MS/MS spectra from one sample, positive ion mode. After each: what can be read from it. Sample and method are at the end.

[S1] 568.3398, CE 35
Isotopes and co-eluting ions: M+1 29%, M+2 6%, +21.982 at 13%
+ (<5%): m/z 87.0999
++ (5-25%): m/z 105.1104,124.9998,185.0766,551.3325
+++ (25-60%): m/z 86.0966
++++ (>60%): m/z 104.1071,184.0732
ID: LPC 22:6, C30H50NO7P, [M+H]+; lysophosphatidylcholine by its class-specific fragments. Double-bond position and branching are not determined. RT = 11.3 min.
Annotated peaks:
- 86.0966: C5H12N+
- 104.1071: C5H14NO+
- 124.9998: C2H6O4P+
- 184.0732: C5H15NO4P+

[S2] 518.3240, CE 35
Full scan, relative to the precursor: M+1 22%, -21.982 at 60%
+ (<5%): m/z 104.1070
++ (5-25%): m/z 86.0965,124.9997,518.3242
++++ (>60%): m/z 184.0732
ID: Composition C24H50NNaO7P+; not identified further. Likely class: Glycerophospholipids. Another ion of the same compound would help confirm this. RT = 11.1 min.
Annotated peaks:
- 86.0965: C5H12N+
- 518.3242: precursor

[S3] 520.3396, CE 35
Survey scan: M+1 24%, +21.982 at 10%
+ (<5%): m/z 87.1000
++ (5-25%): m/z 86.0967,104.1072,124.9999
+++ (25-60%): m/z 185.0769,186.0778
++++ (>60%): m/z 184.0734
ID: Lipid: LPC 18:2 (C26H50NO7P, [M+H]+). RT = 11.3 min.
Annotated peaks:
- 86.0967: C5H12N+
- 104.1072: C5H14NO+
- 124.9999: C2H6O4P+
- 184.0734: C5H15NO4P+

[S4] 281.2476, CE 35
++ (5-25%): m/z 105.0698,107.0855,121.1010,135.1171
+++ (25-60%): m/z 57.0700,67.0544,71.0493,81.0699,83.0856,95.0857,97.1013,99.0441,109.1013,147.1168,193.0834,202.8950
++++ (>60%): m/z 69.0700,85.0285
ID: Composition C18H33O2+; not identified further. RT = 11.1 min.
Chance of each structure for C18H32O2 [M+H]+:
- CCCCCCCCCCCCC1CC(=O)C=C(C)O1 (in silico): 13%
- 5,5-dihexylcyclohexane-1,3-dione, CCCCCCC1(CCCCCC)CC(=O)CC(=O)C1: 7%
- other: 80%
Annotated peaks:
- 57.0700: C4H9+
- 67.0544: C5H7+
- 69.0700: C5H9+
- 71.0493: C4H7O+
- 81.0699: C6H9+
- 83.0856: C6H11+
- 85.0285: C4H5O2+
- 95.0857: C7H11+
- 97.1013: C7H13+
- 99.0441: C5H7O2+
- 105.0698: C8H9+
- 107.0855: C8H11+
- 109.1013: C8H13+
- 121.1010: C9H13+
- 135.1171: C10H15+
- 147.1168: C11H15+

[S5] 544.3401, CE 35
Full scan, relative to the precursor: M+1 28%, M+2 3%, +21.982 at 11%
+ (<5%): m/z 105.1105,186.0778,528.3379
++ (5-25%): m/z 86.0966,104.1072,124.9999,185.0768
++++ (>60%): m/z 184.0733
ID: Lipid: LPC 20:4 (C28H50NO7P, [M+H]+). RT = 11.4 min.
Annotated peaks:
- 86.0966: C5H12N+
- 104.1072: C5H14NO+
- 124.9999: C2H6O4P+
- 184.0733: C5H15NO4P+

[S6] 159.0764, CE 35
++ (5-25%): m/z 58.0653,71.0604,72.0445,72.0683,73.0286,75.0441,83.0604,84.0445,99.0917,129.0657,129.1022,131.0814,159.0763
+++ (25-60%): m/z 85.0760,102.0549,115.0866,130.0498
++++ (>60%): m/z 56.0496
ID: Composition C6H11N2O3+; not identified further. RT = 11.1 min.
Annotated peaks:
- 56.0496: C3H6N+
- 58.0653: C3H8N+
- 71.0604: C3H7N2+ (loss of C3H4O3)
- 72.0445: C3H6NO+ (loss of C3H5NO2)
- 73.0286: C3H5O2+ (loss of C3H6N2O)
- 75.0441: C3H7O2+ (loss of C3H4N2O)
- 83.0604: C4H7N2+ (loss of C2H4O3)
- 84.0445: C4H6NO+ (loss of C2H5NO2)
- 85.0760: C4H9N2+ (loss of C2H2O3)
- 102.0549: C4H8NO2+ (loss of C2H3NO)
- 115.0866: C5H11N2O+ (loss of CO2)
- 129.0657: C5H9N2O2+ (loss of CH2O)
- 130.0498: C5H8NO3+ (loss of CH3N)
- 131.0814: C5H11N2O2+ (loss of CO)
- 159.0763: precursor

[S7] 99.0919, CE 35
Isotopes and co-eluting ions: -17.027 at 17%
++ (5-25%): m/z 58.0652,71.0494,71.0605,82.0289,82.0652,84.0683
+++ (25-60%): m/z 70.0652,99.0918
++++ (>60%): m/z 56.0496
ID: Composition C5H11N2+; not identified further. RT = 11.1 min.
Annotated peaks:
- 56.0496: C3H6N+ (loss of C2H5N)
- 58.0652: C3H8N+ (loss of C2H3N)
- 70.0652: C4H8N+ (loss of CH3N)
- 71.0605: C3H7N2+ (loss of C2H4)
- 82.0652: C5H8N+ (loss of NH3)
- 99.0918: precursor

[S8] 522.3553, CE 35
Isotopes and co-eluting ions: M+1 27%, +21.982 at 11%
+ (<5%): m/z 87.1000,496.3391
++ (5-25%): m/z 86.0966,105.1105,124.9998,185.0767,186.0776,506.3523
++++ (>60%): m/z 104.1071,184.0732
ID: lysophosphatidylcholine; LPC 18:1; C26H52NO7P; [M+H]+. The chain is known only by its carbons and double bonds. RT = 12.0 min.
Annotated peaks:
- 86.0966: C5H12N+
- 104.1071: C5H14NO+
- 124.9998: C2H6O4P+
- 184.0732: C5H15NO4P+

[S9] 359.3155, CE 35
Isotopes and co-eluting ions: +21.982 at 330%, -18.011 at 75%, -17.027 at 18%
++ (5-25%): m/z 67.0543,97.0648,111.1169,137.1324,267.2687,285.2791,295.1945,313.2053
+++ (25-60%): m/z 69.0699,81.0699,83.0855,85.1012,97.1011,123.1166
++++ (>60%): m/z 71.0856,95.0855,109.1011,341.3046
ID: [M+H]+ of C21H42O4. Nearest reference: MG 18:0; the fit is partial. Branching and the place of the chain on the backbone are not determined. (monoacylglycerol). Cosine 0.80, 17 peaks. RT = 12.2 min.
Annotated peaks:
- 67.0543: C5H7+
- 69.0699: C5H9+
- 71.0856: C5H11+
- 81.0699: C6H9+
- 83.0855: C6H11+
- 85.1012: C6H13+
- 95.0855: C7H11+
- 97.1011: C7H13+
- 109.1011: C8H13+
- 111.1169: C8H15+
- 123.1166: C9H15+
- 137.1324: C10H17+
- 267.2687: C18H35O+ (loss of C3H8O3)
- 285.2791: C18H37O2+ (loss of C3H6O2)
- 341.3046: C21H41O3+ (loss of H2O)

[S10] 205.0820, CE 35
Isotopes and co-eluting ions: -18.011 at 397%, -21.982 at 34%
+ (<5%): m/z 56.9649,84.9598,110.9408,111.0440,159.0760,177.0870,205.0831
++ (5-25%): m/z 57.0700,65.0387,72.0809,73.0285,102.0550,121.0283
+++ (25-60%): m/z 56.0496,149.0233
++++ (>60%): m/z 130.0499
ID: C7H13N2O5+; most likely C7H12N2O5 as [M+H]+. No structure assigned. Likely class: Carboxylic acids and derivatives. RT = 11.4 min.
Chance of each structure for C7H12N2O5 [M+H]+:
- O=CN(CCNCC(=O)O)CC(=O)O (in silico): 18%
- glycyl-glutamate, NCC(=O)NC(CCC(=O)O)C(=O)O: 4%
- other: 78%
Annotated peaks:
- 56.0496: C3H6N+
- 57.0700: C4H9+
- 65.0387: C5H5+
- 72.0809: C4H10N+
- 73.0285: C3H5O2+
- 102.0550: C4H8NO2+
- 130.0499: C5H8NO3+ (loss of C2H5NO2)
- 177.0870: C6H13N2O4+ (loss of CO)
- 205.0831: precursor

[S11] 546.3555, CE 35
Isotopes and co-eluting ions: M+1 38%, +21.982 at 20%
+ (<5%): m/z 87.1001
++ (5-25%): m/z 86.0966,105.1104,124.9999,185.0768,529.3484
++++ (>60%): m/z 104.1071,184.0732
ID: [M+H]+ of LPC 20:3, C28H52NO7P (rule-based lipid annotation). Double-bond position and branching are not determined. RT = 11.7 min.
Annotated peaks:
- 86.0966: C5H12N+
- 104.1071: C5H14NO+
- 124.9999: C2H6O4P+
- 184.0732: C5H15NO4P+

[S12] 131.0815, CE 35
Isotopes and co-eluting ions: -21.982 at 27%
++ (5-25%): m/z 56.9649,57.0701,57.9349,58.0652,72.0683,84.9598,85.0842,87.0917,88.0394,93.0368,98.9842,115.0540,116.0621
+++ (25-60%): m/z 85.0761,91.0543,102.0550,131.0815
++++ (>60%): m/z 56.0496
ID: C5H11N2O2+; most likely C5H10N2O2 as [M+H]+. No structure assigned. Likely class: Carboxylic acids and derivatives. RT = 11.5 min.
Chance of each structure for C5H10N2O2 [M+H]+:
- 2-imidazolidin-1-ylacetic acid, O=C(O)CN1CCNC1: 33%
- piperazine-2-carboxylic acid, O=C(O)C1CNCCN1: 7%
- other: 60%
Annotated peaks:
- 56.0496: C3H6N+ (loss of C2H5NO2)
- 57.0701: C4H9+ (loss of CH2N2O2)
- 58.0652: C3H8N+ (loss of C2H3NO2)
- 85.0761: C4H9N2+ (loss of CH2O2)
- 87.0917: C4H11N2+ (loss of CO2)
- 88.0394: C3H6NO2+ (loss of C2H5N)
- 102.0550: C4H8NO2+ (loss of CH3N)
- 131.0815: precursor

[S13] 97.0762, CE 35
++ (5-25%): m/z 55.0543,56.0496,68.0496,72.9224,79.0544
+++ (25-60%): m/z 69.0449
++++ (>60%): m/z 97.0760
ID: Composition C5H9N2+; not identified further. RT = 12.3 min.
Annotated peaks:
- 55.0543: C4H7+ (loss of CH2N2)
- 56.0496: C3H6N+ (loss of C2H3N)
- 68.0496: C4H6N+ (loss of CH3N)
- 69.0449: C3H5N2+ (loss of C2H4)
- 97.0760: precursor

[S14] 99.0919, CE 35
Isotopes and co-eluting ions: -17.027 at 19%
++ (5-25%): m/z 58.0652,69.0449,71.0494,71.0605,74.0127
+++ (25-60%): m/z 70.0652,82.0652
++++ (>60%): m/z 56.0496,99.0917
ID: Composition C5H11N2+; not identified further. RT = 11.6 min.
Annotated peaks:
- 56.0496: C3H6N+ (loss of C2H5N)
- 58.0652: C3H8N+ (loss of C2H3N)
- 69.0449: C3H5N2+ (loss of C2H6)
- 70.0652: C4H8N+ (loss of CH3N)
- 71.0605: C3H7N2+ (loss of C2H4)
- 82.0652: C5H8N+ (loss of NH3)
- 99.0917: precursor

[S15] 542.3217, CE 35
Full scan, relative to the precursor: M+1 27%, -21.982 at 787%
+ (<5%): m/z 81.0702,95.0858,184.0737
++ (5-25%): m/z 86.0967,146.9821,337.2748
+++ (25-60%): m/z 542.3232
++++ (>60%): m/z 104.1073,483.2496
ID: C26H50NNaO7P+; most likely C26H50NO7P as [M+Na]+. No structure assigned. Likely class: Glycerophospholipids. RT = 11.6 min.
Annotated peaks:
- 86.0967: C5H12N+
- 104.1073: C5H14NO+
- 146.9821: C2H5NaO4P+
- 337.2748: C21H37O3+
- 483.2496: C23H41NaO7P+ (loss of C3H9N)
- 542.3232: precursor

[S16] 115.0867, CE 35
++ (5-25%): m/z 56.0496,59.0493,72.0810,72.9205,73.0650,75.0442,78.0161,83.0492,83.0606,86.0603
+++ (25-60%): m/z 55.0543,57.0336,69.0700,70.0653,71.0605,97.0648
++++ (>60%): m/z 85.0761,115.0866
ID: Composition C5H11N2O+; not identified further. RT = 10.6 min.
Annotated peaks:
- 55.0543: C4H7+ (loss of CH4N2O)
- 56.0496: C3H6N+ (loss of C2H5NO)
- 57.0336: C3H5O+ (loss of C2H6N2)
- 59.0493: C3H7O+ (loss of C2H4N2)
- 70.0653: C4H8N+ (loss of CH3NO)
- 71.0605: C3H7N2+ (loss of C2H4O)
- 72.0810: C4H10N+ (loss of HNCO)
- 73.0650: C4H9O+ (loss of CH2N2)
- 83.0606: C4H7N2+ (loss of CH4O)
- 85.0761: C4H9N2+ (loss of CH2O)
- 86.0603: C4H8NO+ (loss of CH3N)
- 115.0866: precursor

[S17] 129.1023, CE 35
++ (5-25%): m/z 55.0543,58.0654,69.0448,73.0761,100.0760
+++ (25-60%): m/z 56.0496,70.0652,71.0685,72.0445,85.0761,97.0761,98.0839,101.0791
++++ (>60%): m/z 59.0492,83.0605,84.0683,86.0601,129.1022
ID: Composition C6H13N2O+; not identified further. RT = 11.6 min.
Chance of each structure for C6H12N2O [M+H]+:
- 1-(methoxymethyl)-3-methyl-2H-imidazole, COCN1C=CN(C)C1: 13%
- 3-oxa-1,5-diazabicyclo[3.2.2]nonane, C1CN2CCN1COC2: 6%
- other: 81%
Annotated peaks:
- 55.0543: C4H7+ (loss of C2H6N2O)
- 56.0496: C3H6N+ (loss of C3H7NO)
- 58.0654: C3H8N+ (loss of C3H5NO)
- 59.0492: C3H7O+ (loss of C3H6N2)
- 69.0448: C3H5N2+ (loss of C3H8O)
- 70.0652: C4H8N+ (loss of C2H5NO)
- 72.0445: C3H6NO+ (loss of C3H7N)
- 73.0761: C3H9N2+ (loss of C3H4O)
- 83.0605: C4H7N2+ (loss of C2H6O)
- 85.0761: C4H9N2+ (loss of C2H4O)
- 86.0601: C4H8NO+ (loss of C2H5N)
- 97.0761: C5H9N2+ (loss of CH4O)
- 100.0760: C5H10NO+ (loss of CH3N)
- 129.1022: precursor

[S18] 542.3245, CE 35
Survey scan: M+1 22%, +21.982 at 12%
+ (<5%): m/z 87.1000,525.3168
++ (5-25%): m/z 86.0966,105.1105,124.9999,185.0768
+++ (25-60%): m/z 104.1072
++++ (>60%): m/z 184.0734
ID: Level 3: LPC 20:5 | C28H48NO7P | [M+H]+. Double-bond position and branching are not determined. RT = 11.2 min.
Annotated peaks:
- 86.0966: C5H12N+
- 104.1072: C5H14NO+
- 124.9999: C2H6O4P+
- 184.0734: C5H15NO4P+

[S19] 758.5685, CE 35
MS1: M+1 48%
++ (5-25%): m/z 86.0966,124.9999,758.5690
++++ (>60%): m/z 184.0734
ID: Lipid PC 34:2 (C42H80NO8P, [M+H]+); chains and positions are not fixed. RT = 10.8 min.
Annotated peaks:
- 86.0966: C5H12N+
- 124.9999: C2H6O4P+
- 184.0734: C5H15NO4P+
- 758.5690: precursor

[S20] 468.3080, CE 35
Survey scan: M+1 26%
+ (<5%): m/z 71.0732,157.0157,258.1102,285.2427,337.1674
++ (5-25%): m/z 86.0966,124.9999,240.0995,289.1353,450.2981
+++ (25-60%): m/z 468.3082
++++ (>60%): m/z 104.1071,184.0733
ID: Lipid: LPC 14:0 (C22H46NO7P, [M+H]+). RT = 11.5 min.
Annotated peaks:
- 86.0966: C5H12N+
- 104.1071: C5H14NO+
- 124.9999: C2H6O4P+
- 184.0733: C5H15NO4P+
- 240.0995: C8H19NO5P+
- 450.2981: C22H45NO6P+ (loss of H2O)
- 468.3082: precursor

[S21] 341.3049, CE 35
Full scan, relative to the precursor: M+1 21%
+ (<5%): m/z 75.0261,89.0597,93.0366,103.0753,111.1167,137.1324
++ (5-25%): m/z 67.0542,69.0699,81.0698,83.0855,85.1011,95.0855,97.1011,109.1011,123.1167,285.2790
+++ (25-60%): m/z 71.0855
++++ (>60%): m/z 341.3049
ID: Composition C21H41O3+; not identified further. Likely class: Glycerolipids. RT = 11.5 min.
Annotated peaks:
- 67.0542: C5H7+
- 69.0699: C5H9+
- 71.0855: C5H11+
- 81.0698: C6H9+
- 83.0855: C6H11+
- 85.1011: C6H13+
- 95.0855: C7H11+
- 97.1011: C7H13+
- 103.0753: C5H11O2+
- 109.1011: C8H13+
- 111.1167: C8H15+
- 123.1167: C9H15+
- 137.1324: C10H17+
- 285.2790: C18H37O2+ (loss of C3H4O)
- 341.3049: precursor

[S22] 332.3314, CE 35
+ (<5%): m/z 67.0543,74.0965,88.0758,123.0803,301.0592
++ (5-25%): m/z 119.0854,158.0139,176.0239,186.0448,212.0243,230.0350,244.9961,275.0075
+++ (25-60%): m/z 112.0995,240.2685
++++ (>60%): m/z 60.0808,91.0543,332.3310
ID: C23H42N+; most likely C23H42N as [M]+. No structure assigned. RT = 12.1 min.
Chance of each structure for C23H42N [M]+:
- Benzyl-dimethyl-tetradecylammonium, CCCCCCCCCCCCCC[N+](C)(C)Cc1ccccc1: 16%
- CCCCCCCCCCCCC(Cc1ccccc1)[N+](C)(C)C (in silico): 7%
- C[N+](C)(C)CCCCCCCCCCCCCCc1ccccc1 (in silico): 4%
- other: 73%
Annotated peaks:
- 60.0808: C3H10N+
- 91.0543: C7H7+
- 119.0854: C9H11+
- 240.2685: C16H34N+ (loss of C7H8)
- 332.3310: precursor

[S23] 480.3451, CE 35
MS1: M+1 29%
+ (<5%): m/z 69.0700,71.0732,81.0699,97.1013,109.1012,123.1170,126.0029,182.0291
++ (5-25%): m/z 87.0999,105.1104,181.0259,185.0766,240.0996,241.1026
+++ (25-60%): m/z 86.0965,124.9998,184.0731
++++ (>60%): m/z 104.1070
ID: Composition C24H51NO6P+; not identified further. Likely class: Glycerophospholipids. RT = 12.0 min.
Annotated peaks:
- 69.0700: C5H9+
- 86.0965: C5H12N+
- 104.1070: C5H14NO+
- 124.9998: C2H6O4P+
- 181.0259: C5H10O5P+
- 184.0731: C5H15NO4P+
- 240.0996: C8H19NO5P+

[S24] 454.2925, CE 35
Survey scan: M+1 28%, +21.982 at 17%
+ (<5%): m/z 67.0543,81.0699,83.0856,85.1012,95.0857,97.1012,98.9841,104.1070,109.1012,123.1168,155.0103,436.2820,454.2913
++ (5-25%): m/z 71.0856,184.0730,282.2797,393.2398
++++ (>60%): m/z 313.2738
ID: Composition C21H45NO7P+; not identified further. Likely class: Glycerophospholipids. RT = 11.1 min.
Annotated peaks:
- 71.0856: C5H11+
- 95.0857: C7H11+
- 104.1070: C5H14NO+
- 109.1012: C8H13+
- 184.0730: C5H15NO4P+
- 282.2797: C18H36NO+
- 313.2738: C19H37O3+
- 393.2398: C19H38O6P+ (loss of C2H7NO)
- 436.2820: C21H43NO6P+ (loss of H2O)
- 454.2913: precursor

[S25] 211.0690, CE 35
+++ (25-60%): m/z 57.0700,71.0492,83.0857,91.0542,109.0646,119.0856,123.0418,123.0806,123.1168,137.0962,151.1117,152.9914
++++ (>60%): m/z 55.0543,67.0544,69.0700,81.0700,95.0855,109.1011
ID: Composition C7H12N2NaO4+; not identified further. Another ion of the same compound would help confirm this. RT = 10.7 min.
Annotated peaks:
- 55.0543: C4H7+
- 57.0700: C4H9+
- 67.0544: C5H7+
- 69.0700: C5H9+
- 71.0492: C4H7O+
- 81.0700: C6H9+
- 83.0857: C6H11+
- 91.0542: C7H7+
- 95.0855: C7H11+
- 109.0646: C7H9O+
- 123.0418: C5H8NaO2+ (loss of C2H4N2O2)
- 152.9914: C3H2N2NaO4+ (loss of C4H10)

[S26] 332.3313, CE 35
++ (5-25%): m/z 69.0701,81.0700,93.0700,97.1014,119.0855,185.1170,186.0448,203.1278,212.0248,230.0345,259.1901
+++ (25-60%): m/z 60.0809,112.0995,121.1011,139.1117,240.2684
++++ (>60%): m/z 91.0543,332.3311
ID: C23H42N+; most likely C23H42N as [M]+. No structure assigned. RT = 10.9 min.
Chance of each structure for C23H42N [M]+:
- Benzyl-dimethyl-tetradecylammonium, CCCCCCCCCCCCCC[N+](C)(C)Cc1ccccc1: 16%
- CCCCCCCCCCCCC(Cc1ccccc1)[N+](C)(C)C (in silico): 7%
- C[N+](C)(C)CCCCCCCCCCCCCCc1ccccc1 (in silico): 4%
- other: 73%
Annotated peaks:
- 60.0809: C3H10N+
- 69.0701: C5H9+
- 81.0700: C6H9+
- 91.0543: C7H7+
- 93.0700: C7H9+
- 97.1014: C7H13+
- 119.0855: C9H11+
- 121.1011: C9H13+
- 240.2684: C16H34N+ (loss of C7H8)
- 332.3311: precursor

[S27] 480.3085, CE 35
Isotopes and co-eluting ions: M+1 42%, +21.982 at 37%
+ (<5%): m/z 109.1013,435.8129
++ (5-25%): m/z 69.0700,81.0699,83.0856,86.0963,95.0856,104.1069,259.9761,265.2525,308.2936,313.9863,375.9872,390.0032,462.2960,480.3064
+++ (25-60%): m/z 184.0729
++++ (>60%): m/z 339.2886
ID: Composition C23H47NO7P+; not identified further. Likely class: Glycerophospholipids. RT = 11.2 min.
Annotated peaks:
- 69.0700: C5H9+
- 81.0699: C6H9+
- 83.0856: C6H11+
- 86.0963: C5H12N+
- 95.0856: C7H11+
- 104.1069: C5H14NO+
- 109.1013: C8H13+
- 184.0729: C5H15NO4P+
- 265.2525: C18H33O+
- 339.2886: C21H39O3+
- 480.3064: precursor

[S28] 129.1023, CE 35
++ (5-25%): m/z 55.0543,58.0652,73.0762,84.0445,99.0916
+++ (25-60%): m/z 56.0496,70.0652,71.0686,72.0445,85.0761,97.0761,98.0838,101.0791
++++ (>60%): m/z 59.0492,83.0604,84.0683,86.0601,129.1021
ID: Composition C6H13N2O+; not identified further. RT = 11.1 min.
Chance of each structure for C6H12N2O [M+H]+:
- 1-(methoxymethyl)-3-methyl-2H-imidazole, COCN1C=CN(C)C1: 13%
- 3-oxa-1,5-diazabicyclo[3.2.2]nonane, C1CN2CCN1COC2: 6%
- other: 81%
Annotated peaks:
- 55.0543: C4H7+ (loss of C2H6N2O)
- 56.0496: C3H6N+ (loss of C3H7NO)
- 58.0652: C3H8N+ (loss of C3H5NO)
- 59.0492: C3H7O+ (loss of C3H6N2)
- 70.0652: C4H8N+ (loss of C2H5NO)
- 72.0445: C3H6NO+ (loss of C3H7N)
- 73.0762: C3H9N2+ (loss of C3H4O)
- 83.0604: C4H7N2+ (loss of C2H6O)
- 84.0445: C4H6NO+ (loss of C2H7N)
- 85.0761: C4H9N2+ (loss of C2H4O)
- 86.0601: C4H8NO+ (loss of C2H5N)
- 97.0761: C5H9N2+ (loss of CH4O)
- 99.0916: C5H11N2+ (loss of CH2O)
- 129.1021: precursor

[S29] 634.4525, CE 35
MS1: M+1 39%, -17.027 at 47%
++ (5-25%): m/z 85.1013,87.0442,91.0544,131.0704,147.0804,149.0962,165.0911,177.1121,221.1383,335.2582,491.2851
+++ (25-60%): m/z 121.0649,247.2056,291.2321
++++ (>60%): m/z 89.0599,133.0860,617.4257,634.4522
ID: Tentative: Nonoxynol-9 (C33H60O10, [M+NH4]+), CCCCCCCCCc1ccc(OCCOCCOCCOCCOCCOCCOCCOCCOCCO)cc1, or a close isomer. Compound class: Benzenoids / Phenol ethers. RT = 10.8 min.
Annotated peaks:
- 85.1013: C6H13+
- 87.0442: C4H7O2+
- 89.0599: C4H9O2+
- 91.0544: C7H7+
- 121.0649: C8H9O+
- 131.0704: C6H11O3+
- 133.0860: C6H13O3+
- 147.0804: C10H11O+
- 149.0962: C10H13O+
- 165.0911: C10H13O2+
- 177.1121: C8H17O4+
- 221.1383: C10H21O5+
- 247.2056: C17H27O+
- 291.2321: C19H31O2+
- 335.2582: C21H35O3+
- 491.2851: C24H43O10+
- 617.4257: C33H61O10+ (loss of NH3)
- 634.4522: precursor

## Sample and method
Acquired on: Thermo Orbitrap ID-X tribrid
Run type: pooled QC
Sample metadata: chromatography: Reversed phase; Thermo Accucore C18 (100 2.1mm, 2.6um); material: Blood (plasma)
Study: Metabolomics of COVID patients
Accession: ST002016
